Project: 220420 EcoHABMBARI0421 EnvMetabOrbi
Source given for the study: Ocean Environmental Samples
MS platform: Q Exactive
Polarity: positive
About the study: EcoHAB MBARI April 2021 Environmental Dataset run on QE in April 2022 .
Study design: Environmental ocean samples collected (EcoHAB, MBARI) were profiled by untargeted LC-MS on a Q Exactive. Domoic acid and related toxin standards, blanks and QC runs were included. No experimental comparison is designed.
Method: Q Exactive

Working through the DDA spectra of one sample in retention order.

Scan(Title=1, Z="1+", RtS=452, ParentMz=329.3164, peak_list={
    329.3165: (999, "precursor"),
    170.1541: (649, "C10H20NO+"),
    86.0602: (446, "C4H8NO+"),
    226.1804: 430,
    128.1434: (245, "C8H18N+"),
    142.1592: (244, "C9H20N+"),
    127.1118: (193, "C8H15O+"),
    311.3059: (146, "C19H39N2O+ (loss of H2O)"),
    158.1542: (143, "C9H20NO+"),
    140.1435: (126, "C9H18N+"),
    180.1747: (92, "C12H22N+"),
    172.1696: (57, "C10H22NO+"),
    284.2225: 44,
    163.1482: (43, "C12H19+"),
    208.1699: 40,
    81.0700: (33, "C6H9+"),
    311.1641: 30,
    95.0857: (30, "C7H11+"),
    121.1014: (27, "C9H13+"),
    283.1695: 26,
    111.1170: 23,
    107.0856: 22,
    83.0859: 20,
    173.1323: 17,
    201.1968: 17,
    269.1529: 16,
    93.0701: 16,
    181.1587: 15,
    311.1283: 15,
    97.1014: 14,
    173.0963: 14,
    131.0856: 14,
    312.2169: 13,
    198.1854: 13
})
Best ion formula, uncertain: C19H41N2O2+. (p = 0.72)

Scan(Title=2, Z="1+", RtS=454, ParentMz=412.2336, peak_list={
    87.0443: (999, "C4H7O2+"),
    377.1965: (868, "C21H29O6+ (loss of H2O + NH3)"),
    377.1581: 593,
    331.1906: (489, "C20H27O4+ (loss of CH7NO3)"),
    359.1852: (488, "C21H27O5+ (loss of 2 H2O + NH3)"),
    395.1632: 469,
    395.2164: 413,
    313.1797: (394, "C20H25O3+ (loss of CH9NO4)"),
    363.1816: (384, "C20H27O6+ (loss of CH7NO)"),
    317.1751: (379, "C19H25O4+ (loss of C2H9NO3)"),
    299.1644: (375, "C19H23O3+"),
    349.1666: 350,
    349.1978: 343,
    317.1381: (340, "C18H21O5+ (loss of C3H13NO2)"),
    271.1696: (334, "C18H23O2+"),
    145.0866: (311, "C7H13O3+"),
    345.1698: (310, "C20H25O5+ (loss of CH9NO2)"),
    331.1540: (303, "C19H23O5+ (loss of C2H11NO2)"),
    117.0910: (291, "C6H13O2+"),
    119.0856: (280, "C9H11+"),
    341.1753: (274, "C21H25O4+ (loss of H9NO3)"),
    335.1858: (257, "C19H27O5+ (loss of C2H7NO2)"),
    363.1440: 252,
    107.0858: (233, "C8H11+"),
    171.1165: (218, "C13H15+"),
    229.1234: 211,
    359.1483: 210,
    335.1485: (208, "C18H23O6+ (loss of C3H11NO)"),
    123.0806: (204, "C8H11O+"),
    285.1845: (203, "C19H25O2+"),
    133.1014: (201, "C10H13+"),
    149.0967: (201, "C10H13O+"),
    285.1482: (199, "C18H21O3+"),
    109.1012: (199, "C8H13+"),
    243.1378: 196,
    257.1538: 194
})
C21H34NO7+; most likely C21H30O7 as [M+NH4]+. No structure assigned. (p = 0.95)

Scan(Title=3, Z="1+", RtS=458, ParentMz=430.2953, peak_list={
    96.0809: (999, "C6H10N+"),
    430.2956: (954, "precursor"),
    112.0758: (881, "C6H10NO+"),
    109.0649: (183, "C7H9O+"),
    95.0492: (174, "C6H7O+"),
    93.0700: (148, "C7H9+"),
    121.0649: (122, "C8H9O+"),
    81.0337: (122, "C5H5O+"),
    107.0856: (115, "C8H11+"),
    124.0758: (105, "C7H10NO+"),
    109.1013: (100, "C8H13+"),
    121.1012: (98, "C9H13+"),
    119.0856: (97, "C9H11+"),
    126.0915: (96, "C7H12NO+"),
    95.0857: (95, "C7H11+"),
    81.0701: (89, "C6H9+"),
    133.1013: (75, "C10H13+"),
    105.0700: (75, "C8H9+"),
    81.0575: 74,
    145.1012: (72, "C11H13+"),
    91.0543: (72, "C7H7+"),
    79.0545: (66, "C6H7+"),
    94.0652: (65, "C6H8N+"),
    135.0806: (63, "C9H11O+"),
    159.1170: (62, "C12H15+"),
    412.2857: (61, "C26H38NO3+ (loss of H2O)"),
    147.1169: (58, "C11H15+"),
    108.0808: (51, "C7H10N+"),
    97.0649: (51, "C6H9O+"),
    80.0498: (45, "C5H6N+"),
    336.2537: (44, "C20H34NO3+ (loss of C6H6O)"),
    394.2761: 43,
    192.1023: (41, "C11H14NO2+"),
    135.1168: (41, "C10H15+"),
    161.1327: 38,
    131.0856: 37
})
Ion formula C26H40NO4+; adduct and structure open. (p = 1.00)

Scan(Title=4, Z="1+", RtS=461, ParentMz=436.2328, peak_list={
    401.1964: (999, "C23H29O6+ (loss of H2O + NH3)"),
    419.2114: 656,
    383.1828: 561,
    355.1910: (510, "C22H27O4+ (loss of CH7NO3)"),
    373.2036: 453,
    341.1754: (274, "C21H25O4+ (loss of C2H9NO3)"),
    419.1653: 270,
    359.1855: (252, "C21H27O5+ (loss of C2H7NO2)"),
    337.1794: (243, "C22H25O3+ (loss of CH9NO4)"),
    418.1901: 233,
    401.1561: 225,
    309.1853: (220, "C21H25O2+"),
    387.1841: 213,
    355.1534: (189, "C21H23O5+ (loss of C2H11NO2)"),
    161.0963: (181, "C11H13O+"),
    327.1942: 176,
    107.0855: (175, "C8H11+"),
    121.1012: (175, "C9H13+"),
    81.0700: (171, "C6H9+"),
    97.0648: (167, "C6H9O+"),
    365.1754: (167, "C23H25O4+ (loss of H9NO3)"),
    119.0856: (167, "C9H11+"),
    383.2234: 162,
    401.2350: 161,
    95.0856: (160, "C7H11+"),
    145.1012: (156, "C11H13+"),
    109.0649: (156, "C7H9O+"),
    123.0804: (153, "C8H11O+"),
    135.0803: (150, "C9H11O+"),
    171.1170: (150, "C13H15+"),
    373.1634: 149,
    227.1431: (146, "C16H19O+"),
    157.1012: (145, "C12H13+"),
    327.1593: (143, "C20H23O4+"),
    213.1276: (141, "C15H17O+"),
    281.1528: 141
})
C23H34NO7+; most likely C23H30O7 as [M+NH4]+. No structure assigned. (p = 0.93)

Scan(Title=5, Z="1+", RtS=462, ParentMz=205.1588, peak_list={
    95.0493: (999, "C6H7O+"),
    205.1586: (782, "precursor"),
    123.1169: (731, "C9H15+ (loss of C5H6O)"),
    131.0857: (700, "C10H11+ (loss of C4H10O)"),
    147.1170: (646, "C11H15+ (loss of C3H6O)"),
    145.1013: (598, "C11H13+ (loss of C3H8O)"),
    81.0702: (568, "C6H9+"),
    119.0856: (460, "C9H11+ (loss of C5H10O)"),
    163.1120: (448, "C11H15O+ (loss of C3H6)"),
    109.0650: (428, "C7H9O+ (loss of C7H12)"),
    105.0700: (377, "C8H9+"),
    109.1015: (350, "C8H13+ (loss of C6H8O)"),
    159.1169: (339, "C12H15+ (loss of C2H6O)"),
    123.0806: (287, "C8H11O+ (loss of C6H10)"),
    107.0855: (264, "C8H11+ (loss of C6H10O)"),
    135.0806: (253, "C9H11O+ (loss of C5H10)"),
    149.0960: (247, "C10H13O+ (loss of C4H8)"),
    187.1475: (218, "C14H19+ (loss of H2O)"),
    187.1123: 206,
    95.0854: (185, "C7H11+"),
    121.1013: (185, "C9H13+ (loss of C5H8O)"),
    163.1484: (175, "C12H19+ (loss of C2H2O)"),
    93.0699: (159, "C7H9+"),
    161.1327: (151, "C12H17+ (loss of C2H4O)"),
    147.0805: (141, "C10H11O+ (loss of C4H10)"),
    85.0282: 132,
    177.1272: (126, "C12H17O+ (loss of C2H4)"),
    159.0806: 120,
    161.0962: (118, "C11H13O+ (loss of C3H8)"),
    91.0542: (115, "C7H7+"),
    135.1169: (106, "C10H15+ (loss of C4H6O)"),
    177.0910: 101,
    133.1010: (91, "C10H13+ (loss of C4H8O)"),
    87.0443: 87,
    121.0645: (80, "C8H9O+ (loss of C6H12)"),
    117.0699: (69, "C9H9+ (loss of C5H12O)")
})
Ion formula C14H21O+; adduct and structure open. (p = 1.00)

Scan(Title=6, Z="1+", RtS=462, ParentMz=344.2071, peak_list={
    225.1124: (999, "C12H17O4+"),
    309.1701: (781, "C17H25O5+ (loss of H2O + NH3)"),
    207.1018: 719,
    165.0912: (687, "C10H13O2+"),
    179.1069: (313, "C11H15O2+"),
    211.0970: (162, "C11H15O4+"),
    99.0806: (148, "C6H11O+"),
    169.0498: (131, "C8H9O4+"),
    327.1814: (106, "C17H27O6+ (loss of NH3)"),
    209.1537: (85, "C13H21O2+"),
    137.0963: (70, "C9H13O+"),
    151.0392: (60, "C8H7O3+"),
    119.0856: (43, "C9H11+"),
    109.1014: 39,
    193.0871: 37,
    151.1118: 26,
    249.1488: 26,
    133.1012: 24,
    161.0963: 24,
    291.1592: 23,
    135.0805: 22,
    253.1069: 22,
    121.1012: 21,
    263.1643: 21,
    107.0858: 21,
    295.1542: 20
})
C17H30NO6+; most likely C17H26O6 as [M+NH4]+. No structure assigned. (p = 0.99)

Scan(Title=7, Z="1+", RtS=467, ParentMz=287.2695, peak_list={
    226.2168: (999, "C14H28NO+ (loss of C2H7NO)"),
    287.2697: (240, "precursor"),
    270.2432: (132, "C16H32NO2+ (loss of NH3)"),
    269.1539: 42,
    269.1183: 22,
    227.1435: 21,
    88.0759: 21
})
C16H35N2O2+; most likely C16H34N2O2 as [M+H]+. No structure assigned. (p = 0.99).
Ranked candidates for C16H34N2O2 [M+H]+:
N-[2-(2-hydroxyethylamino)ethyl]dodecanamide, CCCCCCCCCCCC(=O)NCCNCCO (46%)
something else (54%)

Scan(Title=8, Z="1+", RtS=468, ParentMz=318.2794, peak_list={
    318.2794: (999, "precursor"),
    91.0544: (345, "C7H7+"),
    226.2170: (268, "C14H28NO+ (loss of C7H8)"),
    237.1852: 266,
    237.1486: 134,
    265.1799: 132,
    139.0755: 107,
    201.1640: (96, "C15H21+"),
    95.0858: (93, "C7H11+"),
    219.1746: (86, "C15H23O+ (loss of C6H13N)"),
    301.1454: 82,
    81.0702: (78, "C6H9+"),
    109.1014: (65, "C8H13+"),
    283.1929: 63,
    153.0913: 63,
    283.1340: 48,
    121.1013: (41, "C9H13+"),
    247.1689: 40,
    133.1011: (35, "C10H13+"),
    219.1398: 35,
    93.0701: (35, "C7H9+"),
    123.0804: (34, "C8H11O+"),
    135.1168: (34, "C10H15+"),
    119.0858: (31, "C9H11+"),
    109.0649: (30, "C7H9O+"),
    300.1645: 30,
    145.1013: (29, "C11H13+"),
    107.0856: (29, "C8H11+"),
    255.1381: 27,
    137.0961: (26, "C9H13O+"),
    159.1167: (26, "C12H15+"),
    111.0804: (24, "C7H11O+"),
    151.1118: (22, "C10H15O+"),
    169.1227: 22,
    85.0649: (21, "C5H9O+"),
    173.1324: (21, "C13H17+")
})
Ion formula C21H36NO+; adduct and structure open. (p = 0.93)

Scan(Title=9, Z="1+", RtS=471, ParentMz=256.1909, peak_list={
    224.1647: (999, "C13H22NO2+ (loss of CH4O)"),
    256.1906: (478, "precursor"),
    206.1541: (369, "C13H20NO+ (loss of CH6O2)"),
    221.1539: (282, "C14H21O2+ (loss of H2O + NH3)"),
    144.0657: 209,
    164.1072: 79,
    203.1434: (61, "C14H19O+ (loss of 2 H2O + NH3)"),
    239.1668: 60,
    193.1592: (50, "C13H21O+ (loss of CH5NO2)"),
    175.1482: (40, "C13H19+ (loss of CH7NO3)"),
    98.0602: 40,
    107.0855: 34,
    133.1022: 27,
    126.0559: 26,
    238.1811: 25,
    179.1069: 24,
    89.0606: 23,
    161.1334: 23,
    135.1179: 22,
    133.0867: 21,
    81.0710: 20
})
Ion formula C14H26NO3+; adduct and structure open. (p = 1.00)

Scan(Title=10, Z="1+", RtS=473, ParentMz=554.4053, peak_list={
    554.4061: (999, "precursor"),
    107.0855: (228, "C8H11+"),
    536.3941: (209, "C31H54NO6+ (loss of H2O)"),
    95.0855: (204, "C7H11+"),
    109.1012: (181, "C8H13+"),
    93.0698: (175, "C7H9+"),
    95.0489: (171, "C6H7O+"),
    109.0652: (159, "C7H9O+"),
    133.1011: (158, "C10H13+"),
    121.1011: (155, "C9H13+"),
    179.1070: (154, "C11H15O2+"),
    147.0802: (154, "C10H11O+"),
    119.0853: (151, "C9H11+"),
    147.1165: (147, "C11H15+"),
    97.0647: (143, "C6H9O+"),
    135.0804: (142, "C9H11O+"),
    159.1168: (142, "C12H15+"),
    149.0965: (139, "C10H13O+"),
    161.1324: (137, "C12H17+"),
    312.2169: (127, "C17H30NO4+"),
    105.0700: (127, "C8H9+"),
    156.1020: (124, "C8H14NO2+"),
    143.0857: (123, "C11H11+"),
    81.0701: (120, "C6H9+"),
    99.0440: (118, "C5H7O2+"),
    187.1113: (117, "C13H15O+"),
    165.0912: (116, "C10H13O2+"),
    518.3815: 114,
    175.1122: (113, "C12H15O+"),
    135.1169: (106, "C10H15+"),
    123.0802: (106, "C8H11O+"),
    313.1764: 101,
    184.0723: (100, "C9H12O4+•"),
    238.1790: 99,
    189.0914: (96, "C12H13O2+"),
    195.1173: (96, "C15H15+")
})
Formula only (level 4): C31H55NO7, [M+H]+.

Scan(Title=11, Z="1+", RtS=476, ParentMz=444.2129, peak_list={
    234.1127: (999, "C13H16NO3+"),
    427.1853: (300, "C23H27N2O6+ (loss of NH3)"),
    173.0962: (180, "C12H13O+"),
    161.0963: (73, "C11H13O+"),
    135.0807: (65, "C9H11O+"),
    147.0806: (49, "C10H11O+"),
    421.0597: 48,
    145.1014: 33,
    111.0441: 33,
    100.0393: 28,
    107.0854: 26,
    83.0493: 24,
    119.0855: 24,
    95.0858: 24,
    237.0702: 22,
    155.0856: 22,
    139.0755: 22,
    133.1013: 21,
    105.0699: 20,
    109.1015: 20
})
Ion formula C23H30N3O6+; adduct and structure open. (p = 1.00)

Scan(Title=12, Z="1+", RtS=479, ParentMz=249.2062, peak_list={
    115.1119: (999, "C7H15O+"),
    173.1538: (831, "C10H21O2+ (loss of C3H8O2)"),
    117.0911: (672, "C6H13O2+"),
    231.1381: 250,
    97.1013: (189, "C7H13+"),
    189.1275: 152,
    149.0600: 145,
    203.1433: 138,
    189.0910: 102,
    173.0966: 97,
    145.1012: 97,
    191.1069: 95,
    249.2045: (80, "precursor"),
    185.1326: 78,
    171.1168: 78,
    119.0856: (72, "C9H11+"),
    161.1325: (67, "C12H17+ (loss of CH12O4)"),
    161.0963: 67,
    213.1278: 66,
    203.1058: 62,
    133.1013: (56, "C10H13+"),
    149.0960: 55,
    175.0497: 54,
    99.0803: (51, "C6H11O+"),
    105.0699: (51, "C8H9+"),
    107.0856: (49, "C8H11+"),
    151.0756: 48,
    231.1022: 47,
    109.0649: (47, "C7H9O+"),
    175.1125: 47,
    147.0803: 47,
    187.1485: 46,
    109.1011: (45, "C8H13+"),
    81.0702: (44, "C6H9+"),
    147.1170: (44, "C11H15+"),
    231.1747: 44
})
C13H29O4+; most likely C13H28O4 as [M+H]+. No structure assigned. (p = 0.98)

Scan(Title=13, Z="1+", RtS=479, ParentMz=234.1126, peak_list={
    173.0962: (999, "C12H13O+ (loss of CH3NO2)"),
    234.1131: (882, "precursor"),
    135.0806: (768, "C9H11O+ (loss of C4H5NO2)"),
    161.0964: (384, "C11H13O+ (loss of C2H3NO2)"),
    147.0806: (250, "C10H11O+ (loss of C3H5NO2)"),
    145.1011: (184, "C11H13+ (loss of C2H3NO3)"),
    217.1071: 171,
    100.0395: (168, "C4H6NO2+"),
    188.0922: 140,
    155.0857: (134, "C12H11+ (loss of CH5NO3)"),
    145.0651: (125, "C10H9O+ (loss of C3H7NO2)"),
    107.0493: (122, "C7H7O+"),
    117.0700: (82, "C9H9+"),
    111.0442: (57, "C6H7O2+"),
    155.0704: (53, "C8H11O3+ (loss of C5H5N)"),
    133.0648: (50, "C9H9O+"),
    143.0857: (44, "C11H11+ (loss of C2H5NO3)"),
    216.1036: 42,
    91.0542: 40,
    130.0776: 37,
    158.0728: 31,
    119.0862: 30,
    133.1016: 29,
    83.0496: 29,
    105.0701: 26,
    129.0697: 25,
    95.0490: 25,
    202.1234: 24,
    131.0492: 23,
    216.1447: 23,
    91.8900: 23,
    188.1078: 21
})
Ion formula C13H16NO3+; adduct and structure open. (p = 1.00)

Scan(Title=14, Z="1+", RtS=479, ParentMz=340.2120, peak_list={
    323.1852: (999, "C18H27O5+ (loss of NH3)"),
    261.1852: (871, "C17H25O2+ (loss of CH5NO3)"),
    305.1750: (580, "C18H25O4+ (loss of H2O + NH3)"),
    205.1226: (305, "C13H17O2+"),
    287.1642: (240, "C18H23O3+ (loss of 2 H2O + NH3)"),
    259.1699: (225, "C17H23O2+ (loss of CH7NO3)"),
    277.1797: (198, "C17H25O3+ (loss of CH5NO2)"),
    323.1491: 172,
    305.1387: 137,
    263.1642: (112, "C16H23O3+ (loss of C2H7NO2)"),
    245.1547: (107, "C16H21O2+ (loss of C2H9NO3)"),
    217.1222: 96,
    173.1328: (83, "C13H17+"),
    201.1642: (82, "C15H21+"),
    291.1588: (82, "C17H23O4+ (loss of CH7NO)"),
    159.1167: (82, "C12H15+"),
    121.1012: (77, "C9H13+"),
    119.0860: (77, "C9H11+"),
    133.1013: (77, "C10H13+"),
    263.1299: 76,
    277.1441: (75, "C16H21O4+ (loss of C2H9NO)"),
    175.1121: (73, "C12H15O+"),
    109.1013: (68, "C8H13+"),
    291.1223: 68,
    145.1012: (68, "C11H13+"),
    123.0806: (67, "C8H11O+"),
    95.0854: (67, "C7H11+"),
    163.1478: (66, "C12H19+"),
    259.1336: (63, "C16H19O3+ (loss of C2H11NO2)"),
    157.1012: (61, "C12H13+"),
    93.0700: (59, "C7H9+"),
    243.1743: (58, "C17H23O+ (loss of CH7NO4)"),
    107.0856: (58, "C8H11+"),
    171.1167: (56, "C13H15+"),
    219.1378: (56, "C14H19O2+"),
    203.1062: 55
})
C18H30NO5+; most likely C18H26O5 as [M+NH4]+. No structure assigned. (p = 0.99)

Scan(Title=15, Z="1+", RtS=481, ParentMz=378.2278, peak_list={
    179.1068: (999, "C11H15O2+"),
    135.0806: (502, "C9H11O+"),
    223.1331: (382, "C13H19O3+"),
    107.0492: 38,
    361.1644: 27
})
Ion formula C21H32NO5+; adduct and structure open. (p = 1.00)

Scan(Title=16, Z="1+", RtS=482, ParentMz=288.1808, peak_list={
    109.1014: (999, "C8H13+"),
    155.1068: (681, "C9H15O2+"),
    127.1119: (173, "C8H15O+"),
    99.0442: (142, "C5H7O2+"),
    116.0708: 51,
    173.1176: 21
})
Ion formula C14H26NO5+; adduct and structure open. (p = 0.99)

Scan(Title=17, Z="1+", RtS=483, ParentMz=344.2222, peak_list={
    344.2230: (999, "precursor"),
    185.0963: (795, "C13H13O+"),
    165.0911: (350, "C10H13O2+"),
    207.1017: (347, "C12H15O3+"),
    98.0602: (210, "C5H8NO+"),
    202.1228: (190, "C13H16NO+"),
    98.9843: 152,
    225.1121: 147,
    143.0105: 126,
    244.1027: 119,
    273.1642: (104, "C21H21+ (loss of H9NO3)"),
    243.0990: 97,
    291.1727: 93,
    157.1013: (90, "C12H13+"),
    123.0804: (66, "C8H11O+"),
    326.2121: (61, "C21H28NO2+ (loss of H2O)"),
    137.0962: (61, "C9H13O+"),
    179.1069: (56, "C11H15O2+"),
    83.0857: (49, "C6H11+"),
    124.9998: 48,
    159.1164: (46, "C12H15+"),
    95.0857: (45, "C7H11+"),
    101.0963: (43, "C6H13O+"),
    109.1014: (40, "C8H13+"),
    161.0964: (40, "C11H13O+"),
    187.1118: (35, "C13H15O+"),
    199.0732: 34,
    203.1440: (34, "C14H19O+"),
    204.1388: (32, "C13H18NO+"),
    102.0998: 32,
    84.0888: 32,
    89.0599: 32,
    153.0911: 30,
    121.1014: 28,
    144.0142: 28,
    200.0762: 27
})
Ion formula C21H30NO3+; adduct and structure open. (p = 0.97)

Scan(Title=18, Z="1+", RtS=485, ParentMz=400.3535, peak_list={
    214.1804: (999, "C12H24NO2+"),
    170.1541: (538, "C10H20NO+"),
    339.3010: (219, "C20H39N2O2+ (loss of C2H7NO)"),
    400.3539: (212, "precursor"),
    382.3433: 25
})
C22H46N3O3+; most likely C22H45N3O3 as [M+H]+. No structure assigned. (p = 0.96).
Ranked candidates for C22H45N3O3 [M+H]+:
CCCCCCCC(=O)NCCN(CCO)CCNC(=O)CCCCCCC (21%)
CCCCCCCC(=O)NCCNCCN(CCO)C(=O)CCCCCCC (in silico) (3%)
something else (76%)
